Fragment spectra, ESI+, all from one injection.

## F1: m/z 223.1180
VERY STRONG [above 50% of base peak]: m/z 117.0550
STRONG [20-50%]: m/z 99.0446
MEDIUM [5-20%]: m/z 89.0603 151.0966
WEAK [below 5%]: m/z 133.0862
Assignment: Likely formula C9H18O6 ([M+H]+, ion C9H19O6+). (p = 0.99). Retention 1.8 min.
Peak formulas, by exact mass: m/z 151.0966 C6H15O4+ | m/z 133.0862 C6H13O3+ | m/z 117.0550 C5H9O3+ | m/z 99.0446 C5H7O2+ | m/z 89.0603 C4H9O2+
Possible structures for C9H18O6 [M+H]+ (probability): 2-[2-(2-hydroxyethoxy)ethoxy]ethyl 2-hydroxypropanoate, CC(O)C(=O)OCCOCCOCCO: 0.21 | O=C(CCO)OCCOCCOCCO (in silico): 0.12 | not listed: 0.67

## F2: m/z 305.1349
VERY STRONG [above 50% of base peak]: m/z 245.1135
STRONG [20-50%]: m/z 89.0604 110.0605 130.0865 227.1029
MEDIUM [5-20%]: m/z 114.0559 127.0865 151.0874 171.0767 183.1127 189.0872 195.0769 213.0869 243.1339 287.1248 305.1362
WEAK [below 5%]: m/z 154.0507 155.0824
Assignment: Likely formula C12H20N2O7 ([M+H]+, ion C12H21N2O7+). (p = 0.90). Retention 1.4 min.
Peak formulas, by exact mass: m/z 305.1362 C12H21N2O7+ precursor | m/z 287.1248 C12H19N2O6+ | m/z 245.1135 C10H17N2O5+ | m/z 227.1029 C10H15N2O4+ | m/z 195.0769 C9H11N2O3+ | m/z 189.0872 C7H13N2O4+ | m/z 183.1127 C9H15N2O2+ | m/z 171.0767 C7H11N2O3+ | m/z 155.0824 C7H11N2O2+ | m/z 154.0507 C7H8NO3+ | m/z 151.0874 C8H11N2O+ | m/z 130.0865 C6H12NO2+ | m/z 127.0865 C6H11N2O+ | m/z 114.0559 C5H8NO2+ | m/z 110.0605 C6H8NO+ | m/z 89.0604 C4H9O2+

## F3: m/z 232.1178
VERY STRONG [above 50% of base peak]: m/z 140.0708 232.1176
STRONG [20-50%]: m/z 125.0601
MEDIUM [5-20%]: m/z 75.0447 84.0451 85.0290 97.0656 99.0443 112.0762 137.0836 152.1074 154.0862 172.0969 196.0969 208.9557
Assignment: Composition C10H18NO5+; not identified further. (p = 0.98). Retention 1.1 min.
Peak formulas, by exact mass: m/z 232.1176 C10H18NO5+ precursor | m/z 196.0969 C10H14NO3+ | m/z 172.0969 C8H14NO3+ | m/z 154.0862 C8H12NO2+ | m/z 152.1074 C9H14NO+ | m/z 140.0708 C7H10NO2+ | m/z 137.0836 C8H11NO+• | m/z 125.0601 C7H9O2+ | m/z 112.0762 C6H10NO+ | m/z 99.0443 C5H7O2+ | m/z 97.0656 C6H9O+ | m/z 85.0290 C4H5O2+ | m/z 84.0451 C4H6NO+ | m/z 75.0447 C3H7O2+

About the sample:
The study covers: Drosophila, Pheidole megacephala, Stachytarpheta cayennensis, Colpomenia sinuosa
Instrument: Q Exactive
Sample metadata: material: seawater dissolved organic matter; extract: methanol (100%); latitude and longitude as deposited: 21.59 N, 157.95 W; method: C18 reverse phase, positive mode, Q Exactive
Study: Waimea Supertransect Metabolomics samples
